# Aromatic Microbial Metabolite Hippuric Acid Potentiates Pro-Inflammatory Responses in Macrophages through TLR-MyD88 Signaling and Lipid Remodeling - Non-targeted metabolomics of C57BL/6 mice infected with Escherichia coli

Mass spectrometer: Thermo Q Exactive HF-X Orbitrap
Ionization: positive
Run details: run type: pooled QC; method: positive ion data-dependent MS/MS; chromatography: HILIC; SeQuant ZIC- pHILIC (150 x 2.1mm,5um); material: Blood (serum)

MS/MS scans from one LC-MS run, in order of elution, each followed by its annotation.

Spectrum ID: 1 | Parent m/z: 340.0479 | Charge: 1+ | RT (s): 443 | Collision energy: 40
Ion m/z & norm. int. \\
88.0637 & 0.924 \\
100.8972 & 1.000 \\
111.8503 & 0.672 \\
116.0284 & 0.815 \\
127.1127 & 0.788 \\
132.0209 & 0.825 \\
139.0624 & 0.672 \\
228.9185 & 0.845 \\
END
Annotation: Not annotated.

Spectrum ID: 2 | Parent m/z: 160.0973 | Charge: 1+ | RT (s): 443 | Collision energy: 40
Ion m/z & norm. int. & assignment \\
60.0812 & 0.013 &  \\
72.0808 & 0.017 & C4H10N+ (loss of C3H4O3) \\
73.0843 & 0.006 &  \\
86.0604 & 0.005 &  \\
100.0760 & 0.360 & C5H10NO+ (loss of C2H4O2) \\
100.1123 & 0.005 &  \\
114.0552 & 0.012 &  \\
114.0918 & 0.058 & C6H12NO+ (loss of CH2O2) \\
116.0576 & 0.006 &  \\
116.1070 & 0.008 &  \\
118.0656 & 0.010 &  \\
131.0693 & 0.005 &  \\
132.0810 & 0.015 &  \\
133.0845 & 0.028 &  \\
142.0865 & 0.009 &  \\
142.1232 & 0.008 &  \\
143.0694 & 0.010 &  \\
143.0826 & 0.010 &  \\
145.0737 & 0.011 &  \\
145.1016 & 0.012 &  \\
160.0972 & 1.000 & precursor \\
END
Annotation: Composition C7H14NO3+; not identified further. Confidence 0.99.

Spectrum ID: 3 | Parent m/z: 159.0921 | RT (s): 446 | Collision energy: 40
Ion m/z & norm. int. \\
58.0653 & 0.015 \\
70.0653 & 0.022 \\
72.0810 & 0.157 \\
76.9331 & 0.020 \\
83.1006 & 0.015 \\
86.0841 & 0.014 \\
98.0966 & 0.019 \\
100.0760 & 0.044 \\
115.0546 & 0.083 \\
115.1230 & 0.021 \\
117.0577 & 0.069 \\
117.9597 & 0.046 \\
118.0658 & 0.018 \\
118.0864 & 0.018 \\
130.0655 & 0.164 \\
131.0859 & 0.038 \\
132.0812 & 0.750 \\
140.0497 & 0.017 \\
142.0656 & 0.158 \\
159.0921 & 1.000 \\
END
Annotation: Not annotated.

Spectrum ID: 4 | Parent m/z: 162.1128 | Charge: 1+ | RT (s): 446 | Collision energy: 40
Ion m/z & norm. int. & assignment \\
57.0338 & 0.018 & C3H5O+ \\
60.0447 & 0.012 &  \\
60.0811 & 0.192 & C3H10N+ \\
75.0757 & 0.017 &  \\
85.0287 & 0.099 & C4H5O2+ (loss of C3H11NO) \\
97.0284 & 0.011 &  \\
98.0602 & 0.012 &  \\
102.0917 & 0.074 & C5H12NO+ (loss of C2H4O2) \\
103.0393 & 0.310 & C4H7O3+ (loss of C3H9N) \\
105.0336 & 0.032 &  \\
116.0710 & 0.034 & C5H10NO2+ (loss of C2H6O) \\
122.0849 & 0.019 &  \\
134.0696 & 0.009 &  \\
144.0663 & 0.012 &  \\
162.1130 & 1.000 & precursor \\
END
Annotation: Composition C7H16NO3+; not identified further. Confidence 1.00.

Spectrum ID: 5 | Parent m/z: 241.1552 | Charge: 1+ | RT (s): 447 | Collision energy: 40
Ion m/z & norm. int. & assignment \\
57.9208 & 0.039 &  \\
71.0492 & 0.062 & C4H7O+ \\
83.0858 & 0.037 &  \\
125.1077 & 0.732 & C7H13N2+ \\
126.0920 & 0.118 & C7H12NO+ \\
154.0739 & 0.047 &  \\
165.0640 & 0.061 &  \\
166.0683 & 0.107 &  \\
167.8920 & 0.037 &  \\
168.0880 & 0.060 &  \\
169.0921 & 0.066 &  \\
171.1132 & 0.973 & C8H15N2O2+ (loss of C4H6O) \\
180.0853 & 0.044 &  \\
181.0902 & 0.037 &  \\
196.0821 & 0.071 &  \\
197.0863 & 0.160 &  \\
223.1023 & 0.052 &  \\
241.1556 & 1.000 & precursor \\
END
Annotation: Composition C12H21N2O3+; not identified further. Likely class: Carboxylic acids and derivatives. Confidence 0.91.

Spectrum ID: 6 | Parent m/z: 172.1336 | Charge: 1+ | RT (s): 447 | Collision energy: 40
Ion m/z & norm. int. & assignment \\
55.0547 & 0.086 & C4H7+ \\
56.0499 & 0.033 &  \\
57.0703 & 0.060 & C4H9+ \\
59.0495 & 0.058 & C3H7O+ \\
67.0545 & 0.746 & C5H7+ \\
72.0810 & 0.060 &  \\
81.0702 & 0.113 & C6H9+ (loss of C3H9NO2) \\
83.0495 & 0.035 &  \\
83.0854 & 0.076 & C6H11+ (loss of C3H7NO2) \\
85.0652 & 0.038 &  \\
91.0550 & 0.035 &  \\
95.0857 & 0.086 & C7H11+ (loss of C2H7NO2) \\
104.0429 & 0.039 &  \\
108.0811 & 0.033 &  \\
109.0843 & 0.127 &  \\
109.1015 & 1.000 & C8H13+ (loss of CH5NO2) \\
111.0443 & 0.058 &  \\
111.0806 & 0.043 & C7H11O+ (loss of C2H7NO) \\
115.0953 & 0.037 &  \\
119.0862 & 0.067 & C9H11+ (loss of 2 H2O + NH3) \\
125.1076 & 0.095 &  \\
126.1113 & 0.821 &  \\
127.0950 & 0.035 &  \\
137.0966 & 0.038 &  \\
154.0867 & 0.066 &  \\
155.0711 & 0.046 &  \\
155.0904 & 0.128 &  \\
155.1072 & 0.204 & C9H15O2+ (loss of NH3) \\
END
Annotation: Composition C9H18NO2+; not identified further. Confidence 1.00.

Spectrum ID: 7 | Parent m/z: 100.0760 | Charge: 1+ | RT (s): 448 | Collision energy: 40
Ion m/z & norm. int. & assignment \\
55.0546 & 0.027 & C4H7+ (loss of CH3NO) \\
65.0027 & 0.029 &  \\
72.0445 & 0.043 & C3H6NO+ (loss of C2H4) \\
82.0653 & 0.031 & C5H8N+ (loss of H2O) \\
83.0861 & 0.025 &  \\
100.0760 & 1.000 & precursor \\
END
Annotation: Composition C5H10NO+; not identified further. Confidence 0.99.

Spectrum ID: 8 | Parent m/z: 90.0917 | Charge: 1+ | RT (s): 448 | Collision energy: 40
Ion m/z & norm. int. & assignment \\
70.0654 & 0.080 &  \\
72.0810 & 1.000 & C4H10N+ (loss of H2O) \\
90.0915 & 0.634 & precursor \\
END
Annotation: Composition C4H12NO+; not identified further. Likely class: Organonitrogen compounds. Possibly formed in the source. Confidence 1.00.

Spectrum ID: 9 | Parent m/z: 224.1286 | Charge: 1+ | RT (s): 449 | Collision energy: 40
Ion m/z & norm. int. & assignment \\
56.0302 & 0.011 &  \\
56.0329 & 0.014 &  \\
58.0655 & 0.081 & C3H8N+ \\
59.0101 & 0.007 &  \\
60.0811 & 0.047 & C3H10N+ \\
77.0387 & 0.023 & C6H5+ \\
79.0545 & 0.145 & C6H7+ \\
91.0545 & 0.129 & C7H7+ \\
93.0702 & 0.501 & C7H9+ \\
95.0493 & 0.027 & C6H7O+ \\
103.0545 & 0.018 &  \\
105.0451 & 0.015 &  \\
119.0495 & 0.059 & C8H7O+ \\
121.0651 & 0.211 & C8H9O+ \\
149.0234 & 0.009 &  \\
150.0266 & 0.014 &  \\
165.0550 & 0.354 & C9H9O3+ (loss of C3H9N) \\
224.1287 & 1.000 & precursor \\
END
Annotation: Composition C12H18NO3+; not identified further. Confidence 1.00.
Ranked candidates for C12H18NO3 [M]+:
tyrosine betaine, C[N+](C)(C)C(Cc1ccc(O)cc1)C(=O)O (0.10)
C[N+](C)(C)CC(OC(=O)O)c1ccccc1 (in silico) (0.05)
none of these (0.85)

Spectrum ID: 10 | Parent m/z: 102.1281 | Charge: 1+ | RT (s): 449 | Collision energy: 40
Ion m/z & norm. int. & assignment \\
50.0028 & 0.023 &  \\
56.0499 & 0.030 &  \\
58.0656 & 0.063 & C3H8N+ (loss of C3H8) \\
59.0607 & 0.033 &  \\
60.0810 & 0.143 & C3H10N+ (loss of C3H6) \\
63.9933 & 0.027 &  \\
74.0602 & 0.045 &  \\
74.0967 & 0.121 & C4H12N+ (loss of C2H4) \\
102.1281 & 1.000 & precursor \\
END
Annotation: Composition C6H16N+; not identified further. Likely class: Organonitrogen compounds. Confidence 1.00.

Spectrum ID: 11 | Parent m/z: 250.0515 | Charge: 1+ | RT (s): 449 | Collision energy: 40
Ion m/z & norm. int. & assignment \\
70.0652 & 0.053 & C4H8N+ \\
72.0811 & 0.342 & C4H10N+ \\
98.9843 & 0.038 & C2H4KO2+ \\
160.9673 & 0.431 & C3H6KO3S+ (loss of C4H11NO) \\
161.0965 & 0.059 &  \\
162.1002 & 0.102 &  \\
232.0761 & 0.055 &  \\
250.0512 & 1.000 & precursor \\
END
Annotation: Composition C7H17KNO4S+; not identified further. This ion alone may not settle the call. Confidence 0.92.

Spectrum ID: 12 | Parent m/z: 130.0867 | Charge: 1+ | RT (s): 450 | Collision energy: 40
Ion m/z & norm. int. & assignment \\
57.0702 & 0.833 & C4H9+ (loss of C2H3NO2) \\
70.0653 & 0.206 & C4H8N+ (loss of C2H4O2) \\
74.0967 & 0.676 & C4H12N+ (loss of C2O2) \\
84.0447 & 0.454 & C4H6NO+ (loss of C2H6O) \\
84.0811 & 1.000 & C5H10N+ (loss of CH2O2) \\
130.0873 & 0.610 & precursor \\
END
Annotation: C6H12NO2+; most likely C6H11NO2 as [M+H]+. No structure assigned. Confidence 0.93.
Ranked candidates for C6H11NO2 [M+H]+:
Pipecolic acid, O=C(O)C1CCCCN1 (0.20)
cycloleucine, NC1(C(=O)O)CCCC1 (0.04)
2-imino-3-methylpentanoic acid, CCC(C)C(=N)C(=O)O (0.04)
N-(2-methylpropyl)-2-oxoacetamide, CC(C)CNC(=O)C=O (0.03)
none of these (0.69)

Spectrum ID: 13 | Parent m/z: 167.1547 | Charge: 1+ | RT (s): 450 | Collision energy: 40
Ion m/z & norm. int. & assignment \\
70.0657 & 0.005 & C4H8N+ (loss of C6H11N) \\
98.0968 & 0.011 & C6H12N+ (loss of C4H7N) \\
111.0921 & 0.008 & C6H11N2+ (loss of C4H8) \\
122.0967 & 0.007 & C8H12N+ (loss of C2H7N) \\
126.1280 & 0.019 & C8H16N+ (loss of C2H3N) \\
138.1154 & 0.018 &  \\
139.1234 & 0.056 & C8H15N2+ (loss of C2H4) \\
167.1548 & 1.000 & precursor \\
END
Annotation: Composition C10H19N2+; not identified further. Confidence 1.00.

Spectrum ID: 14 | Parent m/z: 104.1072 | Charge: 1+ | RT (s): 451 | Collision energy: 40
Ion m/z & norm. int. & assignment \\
57.0340 & 0.129 & C3H5O+ (loss of C2H9N) \\
58.0655 & 1.000 & C3H8N+ (loss of C2H6O) \\
65.9159 & 0.089 &  \\
86.0603 & 0.134 &  \\
104.1074 & 0.240 & precursor \\
END
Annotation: Composition C5H14NO+; not identified further. Confidence 0.97.

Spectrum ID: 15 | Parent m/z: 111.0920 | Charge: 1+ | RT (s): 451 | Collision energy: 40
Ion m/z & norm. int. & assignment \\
55.0178 & 0.007 &  \\
70.0403 & 0.012 &  \\
70.0654 & 0.181 & C4H8N+ (loss of C2H3N) \\
83.0605 & 0.018 & C4H7N2+ (loss of C2H4) \\
102.8585 & 0.007 &  \\
111.0920 & 1.000 & precursor \\
END
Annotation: Composition C6H11N2+; not identified further. Confidence 0.99.

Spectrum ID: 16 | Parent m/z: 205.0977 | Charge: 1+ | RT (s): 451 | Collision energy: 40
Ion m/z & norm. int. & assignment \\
57.0702 & 0.041 &  \\
84.0441 & 0.012 &  \\
84.0809 & 0.019 &  \\
100.0756 & 0.038 &  \\
103.9293 & 0.010 &  \\
117.0703 & 0.025 &  \\
118.0655 & 0.249 & C8H8N+ (loss of C3H5NO2) \\
121.0283 & 0.028 &  \\
130.0505 & 0.017 &  \\
130.0654 & 0.028 & C9H8N+ (loss of C2H5NO2) \\
132.0812 & 0.067 & C9H10N+ (loss of C2H3NO2) \\
142.0655 & 0.030 & C10H8N+ (loss of CH5NO2) \\
142.0855 & 0.014 &  \\
143.0730 & 0.036 &  \\
144.0812 & 0.167 & C10H10N+ (loss of CH3NO2) \\
145.1010 & 0.026 &  \\
146.0605 & 0.737 & C9H8NO+ (loss of C2H5NO) \\
149.0238 & 0.388 &  \\
159.0556 & 0.032 &  \\
159.0923 & 0.076 & C10H11N2+ (loss of CH2O2) \\
159.1140 & 0.018 &  \\
170.0600 & 0.063 & C11H8NO+ (loss of H2O + NH3) \\
170.0812 & 0.029 &  \\
177.1272 & 0.021 &  \\
187.0510 & 0.015 &  \\
188.0711 & 1.000 & C11H10NO2+ (loss of NH3) \\
205.0968 & 0.030 & precursor \\
END
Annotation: Level 2: Tryptophan | C11H12N2O2 | [M+H]+ | NC(Cc1c[nH]c2ccccc12)C(=O)O The isomer O=C(O)CNCc1c[nH]c2ccccc12 fits about as well. Belongs to Organoheterocyclic compounds / Indoles and derivatives.

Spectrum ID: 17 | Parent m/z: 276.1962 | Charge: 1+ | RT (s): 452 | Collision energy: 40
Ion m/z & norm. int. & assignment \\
57.0702 & 0.169 & C4H9+ \\
85.0286 & 0.079 & C4H5O2+ \\
161.0967 & 0.085 & C11H13O+ \\
177.1280 & 0.090 & C12H17O+ (loss of C5H9NO) \\
178.1227 & 0.060 & C11H16NO+ (loss of C6H10O) \\
217.1592 & 0.056 & C15H21O+ (loss of C2H5NO) \\
233.1900 & 0.102 & C16H25O+ (loss of HNCO) \\
234.1587 & 0.035 &  \\
234.1855 & 1.000 & C15H24NO+ (loss of C2H2O) \\
259.1709 & 0.064 & C17H23O2+ (loss of NH3) \\
276.1965 & 0.260 & precursor \\
END
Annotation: Composition C17H26NO2+; not identified further. Confidence 0.93.

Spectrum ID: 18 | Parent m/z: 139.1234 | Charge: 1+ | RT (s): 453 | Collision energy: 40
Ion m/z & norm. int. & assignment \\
70.0653 & 0.023 & C4H8N+ (loss of C4H7N) \\
84.0812 & 0.011 & C5H10N+ (loss of C3H5N) \\
98.0967 & 0.073 & C6H12N+ (loss of C2H3N) \\
111.0920 & 0.082 & C6H11N2+ (loss of C2H4) \\
139.1233 & 1.000 & precursor \\
END
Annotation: Composition C8H15N2+; not identified further. Confidence 1.00.

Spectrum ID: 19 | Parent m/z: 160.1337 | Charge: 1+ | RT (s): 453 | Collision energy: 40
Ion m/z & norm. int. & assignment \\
55.0546 & 0.134 & C4H7+ \\
59.0494 & 0.021 & C3H7O+ \\
60.0812 & 0.248 & C3H10N+ \\
72.0811 & 0.025 & C4H10N+ (loss of C4H8O2) \\
83.0495 & 0.068 & C5H7O+ (loss of C3H11NO) \\
86.0604 & 0.018 & C4H8NO+ (loss of C4H10O) \\
96.0811 & 0.072 & C6H10N+ (loss of C2H8O2) \\
100.0759 & 0.158 & C5H10NO+ (loss of C3H8O) \\
101.0600 & 0.352 & C5H9O2+ (loss of C3H9N) \\
114.0556 & 0.015 &  \\
114.0918 & 0.076 & C6H12NO+ (loss of C2H6O) \\
116.0707 & 0.015 & C5H10NO2+ (loss of C3H8) \\
116.1069 & 0.029 & C6H14NO+ (loss of C2H4O) \\
118.0651 & 0.025 &  \\
132.0446 & 0.030 &  \\
132.0805 & 0.015 &  \\
133.0847 & 0.033 &  \\
142.0867 & 0.047 &  \\
142.1226 & 0.019 & C8H16NO+ (loss of H2O) \\
143.0691 & 0.018 &  \\
145.1011 & 0.028 &  \\
160.1336 & 1.000 & precursor \\
END
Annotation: Composition C8H18NO2+; not identified further. Likely class: Carboxylic acids and derivatives. Confidence 1.00.

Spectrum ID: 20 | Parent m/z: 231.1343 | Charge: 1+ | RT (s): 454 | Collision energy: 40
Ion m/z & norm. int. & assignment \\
52.9945 & 0.049 &  \\
60.0812 & 0.058 & C3H10N+ \\
68.0046 & 0.048 &  \\
70.0654 & 0.549 & C4H8N+ \\
84.0810 & 0.323 & C5H10N+ \\
100.0509 & 0.055 &  \\
116.0710 & 1.000 & C5H10NO2+ \\
126.0919 & 0.091 & C7H12NO+ \\
130.0865 & 0.160 & C6H12NO2+ \\
172.0979 & 0.061 & C8H14NO3+ (loss of C2H5NO) \\
213.1236 & 0.064 & C10H17N2O3+ (loss of H2O) \\
END
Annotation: Composition C10H19N2O4+; not identified further. Confidence 1.00.

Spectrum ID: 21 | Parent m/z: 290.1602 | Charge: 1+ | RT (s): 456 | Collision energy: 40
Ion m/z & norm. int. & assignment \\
55.0546 & 0.033 & C4H7+ \\
57.0338 & 0.014 & C3H5O+ \\
60.0810 & 0.118 & C3H10N+ \\
83.0492 & 0.073 & C5H7O+ \\
85.0286 & 0.866 & C4H5O2+ \\
101.0600 & 0.140 & C5H9O2+ \\
111.0444 & 0.388 & C6H7O2+ \\
112.0254 & 0.012 &  \\
129.0549 & 0.179 & C6H9O3+ \\
144.1022 & 0.056 & C7H14NO2+ \\
147.0656 & 0.029 &  \\
213.0764 & 0.131 & C10H13O5+ (loss of C3H11NO) \\
223.0357 & 0.012 &  \\
231.0869 & 0.078 & C10H15O6+ (loss of C3H9N) \\
242.2499 & 0.029 &  \\
290.1604 & 1.000 & precursor \\
END
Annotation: [M+H]+ of CAR 6:1;O2, C13H23NO6; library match, given at the level the spectrum supports. Belongs to acylcarnitine.

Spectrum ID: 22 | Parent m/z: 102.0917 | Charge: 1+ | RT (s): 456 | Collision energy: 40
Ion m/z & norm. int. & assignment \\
58.0656 & 0.240 & C3H8N+ (loss of C2H4O) \\
59.0607 & 0.099 &  \\
59.0733 & 0.207 &  \\
60.0447 & 0.047 & C2H6NO+ (loss of C3H6) \\
60.0811 & 0.204 & C3H10N+ (loss of C2H2O) \\
67.9272 & 0.048 &  \\
72.0810 & 0.072 & C4H10N+ (loss of CH2O) \\
74.0601 & 0.057 & C3H8NO+ (loss of C2H4) \\
74.0967 & 0.184 & C4H12N+ (loss of CO) \\
102.0917 & 1.000 & precursor \\
END
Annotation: Composition C5H12NO+; not identified further. Possibly formed in the source. Confidence 1.00.
